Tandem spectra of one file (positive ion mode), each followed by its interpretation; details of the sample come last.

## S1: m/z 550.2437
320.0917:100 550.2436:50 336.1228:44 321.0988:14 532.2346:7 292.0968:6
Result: Formula C31H35NO8 ([M+H]+), rings plus double bonds: 15. No structure assigned. Collision energy 27.5.

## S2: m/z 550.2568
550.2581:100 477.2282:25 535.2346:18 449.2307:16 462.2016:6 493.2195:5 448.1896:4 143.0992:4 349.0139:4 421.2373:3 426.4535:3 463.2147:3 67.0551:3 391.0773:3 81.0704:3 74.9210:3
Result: No confident match or formula. Collision energy 27.5.

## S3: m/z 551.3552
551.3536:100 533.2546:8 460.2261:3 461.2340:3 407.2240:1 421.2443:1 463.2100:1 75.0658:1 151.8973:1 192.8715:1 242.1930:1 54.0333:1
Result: No annotation. Collision energy 27.5.

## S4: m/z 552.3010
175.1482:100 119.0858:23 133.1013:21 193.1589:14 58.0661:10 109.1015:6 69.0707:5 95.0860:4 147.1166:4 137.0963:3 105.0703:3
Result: C25H46NO12+; most likely C25H42O12 as [M+NH4]+. No structure assigned. Class: Prenol lipids. Collision energy 27.5.
Structure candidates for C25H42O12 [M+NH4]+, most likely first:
- CC1=C(C=CC(C)OC2OC(CO)C(O)C(O)C2O)C(C)(C)CC(OC2OC(CO)C(O)C(O)C2O)C1: 0.23
- 3-hydroxy-beta-ionol 3-[glucosyl-(1->6)-glucoside], CC1=C(C=CC(C)O)C(C)(C)CC(OC2OC(COC3OC(CO)C(O)C(O)C3O)C(O)C(O)C2O)C1: 0.06
- other: 0.71

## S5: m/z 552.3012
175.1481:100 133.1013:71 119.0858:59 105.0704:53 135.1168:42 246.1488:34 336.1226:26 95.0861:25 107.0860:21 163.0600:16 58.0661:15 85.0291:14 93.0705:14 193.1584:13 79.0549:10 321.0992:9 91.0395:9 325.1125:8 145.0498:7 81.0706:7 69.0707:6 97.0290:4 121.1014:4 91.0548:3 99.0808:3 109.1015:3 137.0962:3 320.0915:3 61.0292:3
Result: The ion is C25H46NO12+. Class: Prenol lipids. Collision energy 27.5.

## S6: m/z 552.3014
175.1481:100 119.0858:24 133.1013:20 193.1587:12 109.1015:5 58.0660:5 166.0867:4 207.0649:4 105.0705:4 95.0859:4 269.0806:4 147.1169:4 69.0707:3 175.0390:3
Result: C25H46NO12+; most likely C25H42O12 as [M+NH4]+. No structure assigned. Class: Prenol lipids. Collision energy 27.5.
Structure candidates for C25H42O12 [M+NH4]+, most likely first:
- CC1=C(C=CC(C)OC2OC(CO)C(O)C(O)C2O)C(C)(C)CC(OC2OC(CO)C(O)C(O)C2O)C1: 0.23
- 3-hydroxy-beta-ionol 3-[glucosyl-(1->6)-glucoside], CC1=C(C=CC(C)O)C(C)(C)CC(OC2OC(COC3OC(CO)C(O)C(O)C3O)C(O)C(O)C2O)C1: 0.06
- other: 0.71

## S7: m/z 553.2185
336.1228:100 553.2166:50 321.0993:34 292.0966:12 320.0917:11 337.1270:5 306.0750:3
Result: Not annotated. Collision energy 27.5.

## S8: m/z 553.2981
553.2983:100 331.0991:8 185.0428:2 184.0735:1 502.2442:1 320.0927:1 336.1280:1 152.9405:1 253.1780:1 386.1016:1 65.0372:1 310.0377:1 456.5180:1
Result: No confident match or formula. Collision energy 27.5.

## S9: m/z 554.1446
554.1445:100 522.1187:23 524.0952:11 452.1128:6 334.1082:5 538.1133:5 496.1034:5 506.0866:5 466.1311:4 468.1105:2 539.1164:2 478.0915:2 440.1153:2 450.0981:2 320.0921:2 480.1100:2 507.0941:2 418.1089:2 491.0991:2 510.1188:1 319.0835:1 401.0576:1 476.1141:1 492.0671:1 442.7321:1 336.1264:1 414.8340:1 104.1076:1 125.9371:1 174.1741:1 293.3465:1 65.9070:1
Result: Unassigned. Collision energy 27.5.

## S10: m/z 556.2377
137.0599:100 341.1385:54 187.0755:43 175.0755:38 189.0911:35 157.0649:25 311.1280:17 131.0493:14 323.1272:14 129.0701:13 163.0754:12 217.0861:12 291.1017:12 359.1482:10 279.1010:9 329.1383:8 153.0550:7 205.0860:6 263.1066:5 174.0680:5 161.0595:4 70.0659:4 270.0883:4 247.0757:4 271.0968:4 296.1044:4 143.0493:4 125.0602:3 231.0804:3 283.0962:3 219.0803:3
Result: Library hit: COc1cc(C(O)C2COC(c3ccc(OC4OC(CO)C(O)C(O)C4O)c(OC)c3)C2CO)ccc1O; C26H34O12; [M+NH4]+. Isomers are not excluded. Belongs to Lignans, neolignans and related compounds / Lignan glycosides. Collision energy 27.5.

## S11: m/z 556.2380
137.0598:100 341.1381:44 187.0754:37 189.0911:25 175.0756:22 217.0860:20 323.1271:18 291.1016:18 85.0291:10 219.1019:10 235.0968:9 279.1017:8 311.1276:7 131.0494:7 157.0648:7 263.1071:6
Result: [M+NH4]+ of C26H34O12: COc1cc(C(O)C2COC(c3ccc(OC4OC(CO)C(O)C(O)C4O)c(OC)c3)C2CO)ccc1O, or an isomer much like it. Class: Lignan glycosides. Collision energy 27.5.
Structure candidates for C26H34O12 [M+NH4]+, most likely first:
- olivil 4-O-glucopyranoside, COc1cc(CC2(O)COC(c3ccc(OC4OC(CO)C(O)C(O)C4O)c(OC)c3)C2CO)ccc1O: 0.08
- COc1cc(C(O)C2COC(c3ccc(OC4OC(CO)C(O)C(O)C4O)c(OC)c3)C2CO)ccc1O: 0.08
- Olivil 4'-O-glucoside, COc1cc(C2OCC(O)(Cc3ccc(OC4OC(CO)C(O)C(O)C4O)c(OC)c3)C2CO)ccc1O: 0.06
- COc1cc2c(cc1O)CC(O)(CO)C(CO)C2c1ccc(OC2OC(CO)C(O)C(O)C2O)c(OC)c1: 0.05
- Tanegoside (Not validated), COc1cc(C2OCC(C(OC3OC(CO)C(O)C(O)C3O)c3ccc(O)c(OC)c3)C2CO)ccc1O: 0.04
- other: 0.69

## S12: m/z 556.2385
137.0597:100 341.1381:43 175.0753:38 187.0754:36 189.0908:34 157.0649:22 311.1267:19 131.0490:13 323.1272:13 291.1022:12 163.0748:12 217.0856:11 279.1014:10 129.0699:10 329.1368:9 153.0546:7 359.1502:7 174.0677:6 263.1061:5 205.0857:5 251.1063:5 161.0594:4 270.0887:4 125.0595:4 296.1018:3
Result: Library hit: COc1cc(C(O)C2COC(c3ccc(OC4OC(CO)C(O)C(O)C4O)c(OC)c3)C2CO)ccc1O; C26H34O12; [M+NH4]+. No standard was run, so an isomer is possible. Belongs to Lignans, neolignans and related compounds / Lignan glycosides. Collision energy 27.5.

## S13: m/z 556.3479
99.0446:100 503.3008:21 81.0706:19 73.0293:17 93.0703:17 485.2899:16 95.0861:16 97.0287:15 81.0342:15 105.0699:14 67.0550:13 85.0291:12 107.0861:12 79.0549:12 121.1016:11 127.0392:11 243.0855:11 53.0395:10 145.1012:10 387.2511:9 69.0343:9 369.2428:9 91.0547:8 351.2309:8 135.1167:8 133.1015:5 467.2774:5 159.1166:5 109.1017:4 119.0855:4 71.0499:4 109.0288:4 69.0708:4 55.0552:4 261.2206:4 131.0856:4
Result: C29H50NO9+; most likely C29H46O9 as [M+NH4]+. No structure assigned. Collision energy 27.5.

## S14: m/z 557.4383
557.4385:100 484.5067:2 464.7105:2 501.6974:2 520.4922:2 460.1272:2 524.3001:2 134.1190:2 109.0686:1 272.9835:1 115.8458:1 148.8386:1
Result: No confident match or formula. Collision energy 27.5.

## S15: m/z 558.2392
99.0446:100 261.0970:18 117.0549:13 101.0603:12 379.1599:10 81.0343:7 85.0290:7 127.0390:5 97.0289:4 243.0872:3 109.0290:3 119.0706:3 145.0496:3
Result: The ion is C22H40NO15+. Class: Saccharolipids. Collision energy 27.5.

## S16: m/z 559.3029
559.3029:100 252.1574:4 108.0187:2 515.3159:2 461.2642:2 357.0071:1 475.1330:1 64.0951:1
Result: Not annotated. Collision energy 27.5.

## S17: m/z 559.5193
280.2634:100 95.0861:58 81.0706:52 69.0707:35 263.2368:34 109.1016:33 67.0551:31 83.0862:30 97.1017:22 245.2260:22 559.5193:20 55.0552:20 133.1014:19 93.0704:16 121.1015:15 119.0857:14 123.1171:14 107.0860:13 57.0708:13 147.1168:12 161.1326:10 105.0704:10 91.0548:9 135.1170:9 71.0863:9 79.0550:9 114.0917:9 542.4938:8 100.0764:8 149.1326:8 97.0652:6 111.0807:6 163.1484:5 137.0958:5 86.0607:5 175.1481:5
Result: The ion is C36H67N2O2+. Collision energy 27.5.

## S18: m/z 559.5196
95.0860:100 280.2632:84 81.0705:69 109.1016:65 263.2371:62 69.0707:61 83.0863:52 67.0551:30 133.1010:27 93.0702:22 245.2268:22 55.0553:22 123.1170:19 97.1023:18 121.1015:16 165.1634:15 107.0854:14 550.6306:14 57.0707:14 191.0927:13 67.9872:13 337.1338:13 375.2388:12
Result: The ion is C36H67N2O2+. Collision energy 27.5.

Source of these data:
Source given for the study: Coptis chinensis
Instrument: Q Exactive
Data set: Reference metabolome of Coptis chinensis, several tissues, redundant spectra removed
